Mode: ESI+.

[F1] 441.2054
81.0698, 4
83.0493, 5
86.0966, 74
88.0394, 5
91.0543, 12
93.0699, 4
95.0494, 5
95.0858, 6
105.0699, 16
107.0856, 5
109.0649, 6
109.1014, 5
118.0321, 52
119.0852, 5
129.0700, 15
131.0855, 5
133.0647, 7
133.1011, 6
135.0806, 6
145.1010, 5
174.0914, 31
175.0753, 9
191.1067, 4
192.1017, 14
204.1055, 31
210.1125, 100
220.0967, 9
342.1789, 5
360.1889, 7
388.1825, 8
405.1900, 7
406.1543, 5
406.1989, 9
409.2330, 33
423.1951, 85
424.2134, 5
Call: Ion formula C21H33N2O6S+; adduct and structure open. (p = 0.98). tR 405 s.
Peak assignments: m/z 81.0698 C6H9+ | m/z 83.0493 C5H7O+ | m/z 86.0966 C5H12N+ | m/z 88.0394 C3H6NO2+ | m/z 91.0543 C7H7+ | m/z 93.0699 C7H9+ | m/z 95.0494 C6H7O+ | m/z 95.0858 C7H11+ | m/z 105.0699 C8H9+ | m/z 107.0856 C8H11+ | m/z 109.0649 C7H9O+ | m/z 109.1014 C8H13+ | m/z 118.0321 C4H8NOS+ | m/z 119.0852 C9H11+ | m/z 129.0700 C10H9+ | m/z 131.0855 C10H11+ | m/z 133.0647 C9H9O+ | m/z 135.0806 C9H11O+ | m/z 174.0914 C11H12NO+ | m/z 175.0753 C11H11O2+ | m/z 191.1067 C12H15O2+ | m/z 192.1017 C11H14NO2+ | m/z 204.1055 C9H18NO2S+ | m/z 210.1125 C11H16NO3+ | m/z 220.0967 C12H14NO3+ | m/z 409.2330 C21H33N2O6+ | m/z 423.1951 C21H31N2O5S+

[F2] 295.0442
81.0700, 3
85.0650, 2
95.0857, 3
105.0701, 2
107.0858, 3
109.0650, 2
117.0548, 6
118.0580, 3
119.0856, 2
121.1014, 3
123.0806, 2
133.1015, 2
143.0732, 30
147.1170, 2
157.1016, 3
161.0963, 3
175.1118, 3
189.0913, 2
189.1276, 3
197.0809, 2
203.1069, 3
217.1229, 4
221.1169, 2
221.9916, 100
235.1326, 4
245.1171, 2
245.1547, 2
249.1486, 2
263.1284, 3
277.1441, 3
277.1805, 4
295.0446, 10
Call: C13H16BrN2O+; most likely C13H15BrN2O as [M+H]+. No structure assigned. Class: Indoles and derivatives. (p = 0.96). tR 469 s.
Peak assignments: m/z 143.0732 C10H9N+• | m/z 221.9916 C10H9BrN+ | m/z 295.0446 precursor

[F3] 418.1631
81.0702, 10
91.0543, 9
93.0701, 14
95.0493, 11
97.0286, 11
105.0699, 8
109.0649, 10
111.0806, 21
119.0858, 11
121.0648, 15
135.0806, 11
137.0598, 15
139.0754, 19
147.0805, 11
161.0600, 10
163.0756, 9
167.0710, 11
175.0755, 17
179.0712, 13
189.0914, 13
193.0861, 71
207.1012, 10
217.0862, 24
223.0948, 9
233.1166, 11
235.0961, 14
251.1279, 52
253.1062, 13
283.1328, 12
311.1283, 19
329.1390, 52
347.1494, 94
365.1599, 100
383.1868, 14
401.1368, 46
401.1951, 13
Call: Ion formula C19H29ClNO7+; adduct and structure open. (p = 0.91). tR 480 s.
Peak assignments: m/z 81.0702 C6H9+ | m/z 91.0543 C7H7+ | m/z 93.0701 C7H9+ | m/z 95.0493 C6H7O+ | m/z 97.0286 C5H5O2+ | m/z 105.0699 C8H9+ | m/z 109.0649 C7H9O+ | m/z 111.0806 C7H11O+ | m/z 119.0858 C9H11+ | m/z 121.0648 C8H9O+ | m/z 135.0806 C9H11O+ | m/z 137.0598 C8H9O2+ | m/z 139.0754 C8H11O2+ | m/z 147.0805 C10H11O+ | m/z 161.0600 C10H9O2+ | m/z 163.0756 C10H11O2+ | m/z 167.0710 C9H11O3+ | m/z 175.0755 C11H11O2+ | m/z 179.0712 C10H11O3+ | m/z 189.0914 C12H13O2+ | m/z 193.0861 C11H13O3+ | m/z 207.1012 C12H15O3+ | m/z 217.0862 C13H13O3+ | m/z 233.1166 C14H17O3+ | m/z 235.0961 C13H15O4+ | m/z 251.1279 C14H19O4+ | m/z 283.1328 C18H19O3+ | m/z 311.1283 C16H22ClNO3+• | m/z 329.1390 C16H24ClNO4+• | m/z 347.1494 C16H26ClNO5+• | m/z 401.1368 C19H26ClO7+

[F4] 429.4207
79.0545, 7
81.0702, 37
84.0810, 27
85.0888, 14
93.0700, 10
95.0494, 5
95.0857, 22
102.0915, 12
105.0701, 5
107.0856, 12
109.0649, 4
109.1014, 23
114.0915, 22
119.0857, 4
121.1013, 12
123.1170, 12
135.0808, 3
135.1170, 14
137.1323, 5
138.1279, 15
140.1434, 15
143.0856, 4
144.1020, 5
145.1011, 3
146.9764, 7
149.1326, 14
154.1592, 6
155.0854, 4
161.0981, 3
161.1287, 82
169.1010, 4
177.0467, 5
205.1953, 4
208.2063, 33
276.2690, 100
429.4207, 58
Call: C29H53N2+; most likely C29H52N2 as [M+H]+. No structure assigned. (p = 0.93). tR 498 s.
Chance of each structure for C29H52N2 [M+H]+: CC(C)=CCNCCCCN(CC=C(C)C)CC1C(C)=CCC2C(C)(C)CCCC12C: 0.19 | CC(C)=CCCC(C)=CCCC(C)=CCNCCCCNCC=C(C)CCC=C(C)C (in silico): 0.10 | something else: 0.71
Peak assignments: m/z 79.0545 C6H7+ | m/z 81.0702 C6H9+ | m/z 84.0810 C5H10N+ | m/z 93.0700 C7H9+ | m/z 95.0857 C7H11+ | m/z 105.0701 C8H9+ | m/z 107.0856 C8H11+ | m/z 109.1014 C8H13+ | m/z 119.0857 C9H11+ | m/z 121.1013 C9H13+ | m/z 123.1170 C9H15+ | m/z 135.1170 C10H15+ | m/z 137.1323 C10H17+ | m/z 138.1279 C9H16N+ | m/z 140.1434 C9H18N+ | m/z 149.1326 C11H17+ | m/z 154.1592 C10H20N+ | m/z 155.0854 C12H11+ | m/z 205.1953 C15H25+ | m/z 208.2063 C14H26N+ | m/z 276.2690 C19H34N+ | m/z 429.4207 precursor

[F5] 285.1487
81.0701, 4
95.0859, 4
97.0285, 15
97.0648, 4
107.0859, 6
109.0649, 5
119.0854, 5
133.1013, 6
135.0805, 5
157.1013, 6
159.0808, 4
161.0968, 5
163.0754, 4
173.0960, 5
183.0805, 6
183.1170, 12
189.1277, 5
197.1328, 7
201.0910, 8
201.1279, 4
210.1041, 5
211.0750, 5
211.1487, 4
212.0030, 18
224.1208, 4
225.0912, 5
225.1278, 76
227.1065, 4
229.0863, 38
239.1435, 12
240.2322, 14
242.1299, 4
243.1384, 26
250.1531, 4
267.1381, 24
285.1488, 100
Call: Ion formula C18H21O3+; adduct and structure open. (p = 1.00). tR 506 s.
Peak assignments: m/z 81.0701 C6H9+ | m/z 95.0859 C7H11+ | m/z 97.0285 C5H5O2+ | m/z 97.0648 C6H9O+ | m/z 107.0859 C8H11+ | m/z 109.0649 C7H9O+ | m/z 119.0854 C9H11+ | m/z 135.0805 C9H11O+ | m/z 157.1013 C12H13+ | m/z 159.0808 C11H11O+ | m/z 161.0968 C11H13O+ | m/z 163.0754 C10H11O2+ | m/z 173.0960 C12H13O+ | m/z 183.0805 C13H11O+ | m/z 183.1170 C14H15+ | m/z 189.1277 C13H17O+ | m/z 197.1328 C15H17+ | m/z 201.0910 C13H13O2+ | m/z 201.1279 C14H17O+ | m/z 211.0750 C14H11O2+ | m/z 211.1487 C16H19+ | m/z 225.0912 C15H13O2+ | m/z 225.1278 C16H17O+ | m/z 227.1065 C15H15O2+ | m/z 229.0863 C14H13O3+ | m/z 239.1435 C17H19O+ | m/z 243.1384 C16H19O2+ | m/z 267.1381 C18H19O2+ | m/z 285.1488 precursor

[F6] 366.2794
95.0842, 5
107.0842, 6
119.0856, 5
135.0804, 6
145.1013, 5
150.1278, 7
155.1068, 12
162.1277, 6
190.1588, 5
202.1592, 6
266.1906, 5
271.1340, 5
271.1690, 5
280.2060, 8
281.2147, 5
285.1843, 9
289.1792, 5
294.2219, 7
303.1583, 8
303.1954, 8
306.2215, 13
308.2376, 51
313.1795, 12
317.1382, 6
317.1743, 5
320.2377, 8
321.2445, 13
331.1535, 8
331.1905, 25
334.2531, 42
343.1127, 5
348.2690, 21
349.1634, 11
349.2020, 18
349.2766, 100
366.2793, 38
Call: C25H36NO+; most likely C25H35NO as [M+H]+. No structure assigned. (p = 0.89). tR 521 s.
Chance of each structure for C25H35NO [M+H]+: CC1=C2CC34CCC(C)C2(CC1)C3(C)CC#CCC1CCCC12C[N+]2([O-])C4 (in silico): 0.13 | something else: 0.87
Peak assignments: m/z 119.0856 C9H11+ | m/z 135.0804 C9H11O+ | m/z 150.1278 C10H16N+ | m/z 162.1277 C11H16N+ | m/z 190.1588 C13H20N+ | m/z 202.1592 C14H20N+ | m/z 266.1906 C19H24N+ | m/z 280.2060 C20H26N+ | m/z 294.2219 C21H28N+ | m/z 306.2215 C22H28N+ | m/z 308.2376 C22H30N+ | m/z 320.2377 C23H30N+ | m/z 321.2445 C23H31N+• | m/z 334.2531 C24H32N+ | m/z 348.2690 C25H34N+ | m/z 349.2766 C25H35N+• | m/z 366.2793 precursor

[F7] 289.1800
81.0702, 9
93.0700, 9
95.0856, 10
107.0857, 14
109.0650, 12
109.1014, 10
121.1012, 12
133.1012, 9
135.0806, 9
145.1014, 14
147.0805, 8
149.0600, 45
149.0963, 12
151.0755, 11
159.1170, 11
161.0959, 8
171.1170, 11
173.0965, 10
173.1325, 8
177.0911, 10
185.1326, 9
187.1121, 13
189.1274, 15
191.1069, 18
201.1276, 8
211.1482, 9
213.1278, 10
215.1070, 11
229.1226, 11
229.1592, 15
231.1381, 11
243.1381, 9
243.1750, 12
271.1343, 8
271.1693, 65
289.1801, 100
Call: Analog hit: 3,8,12,16-tetramethyl-7,18-dioxatricyclo[13.3.0.06,8]octadeca-2,11,15-trien-17-one | CC1=CCCC2(C)OC2CCC(C)=CC2OC(=O)C(C)=C2CC1 | [M+H]+ | delta -28.0313 | -C2H4. Ion C18H25O3+, neutral C18H24O3. The formula is firmer than the structure. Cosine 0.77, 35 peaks. tR 531 s.
Peak assignments: m/z 81.0702 C6H9+ | m/z 93.0700 C7H9+ | m/z 95.0856 C7H11+ | m/z 107.0857 C8H11+ | m/z 109.1014 C8H13+ | m/z 121.1012 C9H13+ | m/z 135.0806 C9H11O+ | m/z 147.0805 C10H11O+ | m/z 149.0600 C9H9O2+ | m/z 149.0963 C10H13O+ | m/z 159.1170 C12H15+ | m/z 161.0959 C11H13O+ | m/z 171.1170 C13H15+ | m/z 173.0965 C12H13O+ | m/z 173.1325 C13H17+ | m/z 177.0911 C11H13O2+ | m/z 185.1326 C14H17+ | m/z 189.1274 C13H17O+ | m/z 191.1069 C12H15O2+ | m/z 201.1276 C14H17O+ | m/z 211.1482 C16H19+ | m/z 213.1278 C15H17O+ | m/z 229.1592 C16H21O+ | m/z 243.1750 C17H23O+ | m/z 271.1693 C18H23O2+ | m/z 289.1801 precursor

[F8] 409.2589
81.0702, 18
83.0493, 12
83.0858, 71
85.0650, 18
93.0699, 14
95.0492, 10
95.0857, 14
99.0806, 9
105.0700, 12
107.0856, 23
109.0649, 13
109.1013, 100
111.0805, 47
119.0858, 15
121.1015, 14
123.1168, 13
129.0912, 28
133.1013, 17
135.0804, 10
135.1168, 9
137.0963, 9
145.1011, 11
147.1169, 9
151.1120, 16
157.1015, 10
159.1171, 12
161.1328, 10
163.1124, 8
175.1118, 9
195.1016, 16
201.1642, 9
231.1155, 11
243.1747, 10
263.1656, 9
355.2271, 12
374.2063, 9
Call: C23H37O6+; most likely C23H36O6 as [M+H]+. No structure assigned. (p = 0.85). tR 542 s.
Peak assignments: m/z 81.0702 C6H9+ | m/z 83.0493 C5H7O+ | m/z 83.0858 C6H11+ | m/z 85.0650 C5H9O+ | m/z 93.0699 C7H9+ | m/z 95.0492 C6H7O+ | m/z 95.0857 C7H11+ | m/z 99.0806 C6H11O+ | m/z 105.0700 C8H9+ | m/z 107.0856 C8H11+ | m/z 109.0649 C7H9O+ | m/z 109.1013 C8H13+ | m/z 111.0805 C7H11O+ | m/z 119.0858 C9H11+ | m/z 121.1015 C9H13+ | m/z 123.1168 C9H15+ | m/z 129.0912 C7H13O2+ | m/z 135.0804 C9H11O+ | m/z 135.1168 C10H15+ | m/z 137.0963 C9H13O+ | m/z 147.1169 C11H15+ | m/z 151.1120 C10H15O+ | m/z 157.1015 C12H13+ | m/z 159.1171 C12H15+ | m/z 161.1328 C12H17+ | m/z 163.1124 C11H15O+ | m/z 175.1118 C12H15O+ | m/z 195.1016 C11H15O3+ | m/z 201.1642 C15H21+ | m/z 243.1747 C17H23O+ | m/z 355.2271 C23H31O3+

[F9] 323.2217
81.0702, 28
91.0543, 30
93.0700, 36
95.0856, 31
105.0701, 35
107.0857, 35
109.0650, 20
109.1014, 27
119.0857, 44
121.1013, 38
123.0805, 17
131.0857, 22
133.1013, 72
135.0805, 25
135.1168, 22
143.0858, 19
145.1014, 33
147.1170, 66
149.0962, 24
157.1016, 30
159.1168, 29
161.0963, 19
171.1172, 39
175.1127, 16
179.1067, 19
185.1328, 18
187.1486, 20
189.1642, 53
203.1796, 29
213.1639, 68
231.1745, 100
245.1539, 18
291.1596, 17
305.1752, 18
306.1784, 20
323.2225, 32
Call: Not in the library, but it fragments like Normethandrone (CC1(O)CCC2C3CCC4=CC(=O)CCC4C3CCC21C) offset by +34.0055 = +H2O2. Ion C19H31O4+, neutral C19H30O4. The link is tentative. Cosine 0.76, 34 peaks. tR 553 s.
Peak assignments: m/z 81.0702 C6H9+ | m/z 91.0543 C7H7+ | m/z 93.0700 C7H9+ | m/z 95.0856 C7H11+ | m/z 105.0701 C8H9+ | m/z 107.0857 C8H11+ | m/z 109.0650 C7H9O+ | m/z 109.1014 C8H13+ | m/z 119.0857 C9H11+ | m/z 121.1013 C9H13+ | m/z 123.0805 C8H11O+ | m/z 131.0857 C10H11+ | m/z 135.0805 C9H11O+ | m/z 135.1168 C10H15+ | m/z 143.0858 C11H11+ | m/z 147.1170 C11H15+ | m/z 149.0962 C10H13O+ | m/z 157.1016 C12H13+ | m/z 159.1168 C12H15+ | m/z 161.0963 C11H13O+ | m/z 171.1172 C13H15+ | m/z 175.1127 C12H15O+ | m/z 179.1067 C11H15O2+ | m/z 213.1639 C16H21+ | m/z 231.1745 C16H23O+ | m/z 245.1539 C16H21O2+ | m/z 323.2225 precursor

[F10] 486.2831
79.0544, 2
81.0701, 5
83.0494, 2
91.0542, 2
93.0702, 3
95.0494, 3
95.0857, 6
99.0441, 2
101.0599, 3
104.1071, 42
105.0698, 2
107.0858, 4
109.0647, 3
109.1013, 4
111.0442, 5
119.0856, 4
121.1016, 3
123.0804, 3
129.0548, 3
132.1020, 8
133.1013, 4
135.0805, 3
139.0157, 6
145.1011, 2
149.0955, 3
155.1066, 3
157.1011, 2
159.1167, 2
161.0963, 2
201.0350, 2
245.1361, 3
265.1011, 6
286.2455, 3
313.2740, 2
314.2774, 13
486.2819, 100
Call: Ion formula C26H41NNaO6+; adduct and structure open. This ion alone may not settle the call. (p = 0.97). tR 564 s.
Peak assignments: m/z 79.0544 C6H7+ | m/z 81.0701 C6H9+ | m/z 83.0494 C5H7O+ | m/z 91.0542 C7H7+ | m/z 93.0702 C7H9+ | m/z 95.0494 C6H7O+ | m/z 95.0857 C7H11+ | m/z 99.0441 C5H7O2+ | m/z 101.0599 C5H9O2+ | m/z 104.1071 C5H14NO+ | m/z 105.0698 C8H9+ | m/z 107.0858 C8H11+ | m/z 109.0647 C7H9O+ | m/z 109.1013 C8H13+ | m/z 111.0442 C6H7O2+ | m/z 119.0856 C9H11+ | m/z 121.1016 C9H13+ | m/z 123.0804 C8H11O+ | m/z 129.0548 C6H9O3+ | m/z 132.1020 C6H14NO2+ | m/z 135.0805 C9H11O+ | m/z 149.0955 C10H13O+ | m/z 155.1066 C9H15O2+ | m/z 157.1011 C12H13+ | m/z 159.1167 C12H15+ | m/z 161.0963 C11H13O+ | m/z 245.1361 C10H22NaO5+ | m/z 313.2740 C19H37O3+ | m/z 486.2819 precursor

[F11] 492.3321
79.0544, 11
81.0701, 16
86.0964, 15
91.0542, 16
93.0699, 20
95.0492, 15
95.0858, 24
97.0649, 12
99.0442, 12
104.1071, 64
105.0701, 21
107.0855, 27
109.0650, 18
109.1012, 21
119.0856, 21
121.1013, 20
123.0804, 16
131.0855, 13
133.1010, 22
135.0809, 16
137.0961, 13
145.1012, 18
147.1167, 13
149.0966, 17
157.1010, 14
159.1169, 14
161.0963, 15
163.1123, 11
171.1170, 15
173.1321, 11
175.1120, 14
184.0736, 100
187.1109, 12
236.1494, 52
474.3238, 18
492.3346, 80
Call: Formula only (level 4): ion C28H46NO6+; adduct uncertain. tR 572 s.
Peak assignments: m/z 79.0544 C6H7+ | m/z 81.0701 C6H9+ | m/z 86.0964 C5H12N+ | m/z 91.0542 C7H7+ | m/z 93.0699 C7H9+ | m/z 95.0492 C6H7O+ | m/z 95.0858 C7H11+ | m/z 97.0649 C6H9O+ | m/z 99.0442 C5H7O2+ | m/z 104.1071 C5H14NO+ | m/z 105.0701 C8H9+ | m/z 107.0855 C8H11+ | m/z 109.0650 C7H9O+ | m/z 109.1012 C8H13+ | m/z 119.0856 C9H11+ | m/z 121.1013 C9H13+ | m/z 123.0804 C8H11O+ | m/z 131.0855 C10H11+ | m/z 135.0809 C9H11O+ | m/z 137.0961 C9H13O+ | m/z 147.1167 C11H15+ | m/z 149.0966 C10H13O+ | m/z 157.1010 C12H13+ | m/z 159.1169 C12H15+ | m/z 161.0963 C11H13O+ | m/z 163.1123 C11H15O+ | m/z 171.1170 C13H15+ | m/z 173.1321 C13H17+ | m/z 175.1120 C12H15O+ | m/z 184.0736 C9H12O4+• | m/z 236.1494 C10H22NO5+ | m/z 492.3346 precursor

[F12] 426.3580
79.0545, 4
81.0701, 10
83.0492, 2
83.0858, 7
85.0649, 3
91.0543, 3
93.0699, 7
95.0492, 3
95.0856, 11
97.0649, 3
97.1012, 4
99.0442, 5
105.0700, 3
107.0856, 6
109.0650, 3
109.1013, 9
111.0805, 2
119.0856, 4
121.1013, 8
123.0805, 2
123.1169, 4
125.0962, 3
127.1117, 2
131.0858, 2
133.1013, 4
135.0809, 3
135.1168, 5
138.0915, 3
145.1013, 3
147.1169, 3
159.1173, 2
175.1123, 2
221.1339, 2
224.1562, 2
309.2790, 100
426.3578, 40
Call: Ion formula C25H48NO4+; adduct and structure open. (p = 0.99). tR 613 s.
Peak assignments: m/z 81.0701 C6H9+ | m/z 83.0858 C6H11+ | m/z 93.0699 C7H9+ | m/z 95.0856 C7H11+ | m/z 97.1012 C7H13+ | m/z 99.0442 C5H7O2+ | m/z 107.0856 C8H11+ | m/z 109.1013 C8H13+ | m/z 119.0856 C9H11+ | m/z 121.1013 C9H13+ | m/z 135.1168 C10H15+ | m/z 309.2790 C20H37O2+ | m/z 426.3578 precursor

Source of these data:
Source given for the study: Ocean Environmental Samples
MS platform: Q Exactive
Study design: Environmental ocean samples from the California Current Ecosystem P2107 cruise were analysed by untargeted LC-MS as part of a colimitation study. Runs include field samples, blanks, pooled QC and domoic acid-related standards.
Run details: method: Q Exactive
Study: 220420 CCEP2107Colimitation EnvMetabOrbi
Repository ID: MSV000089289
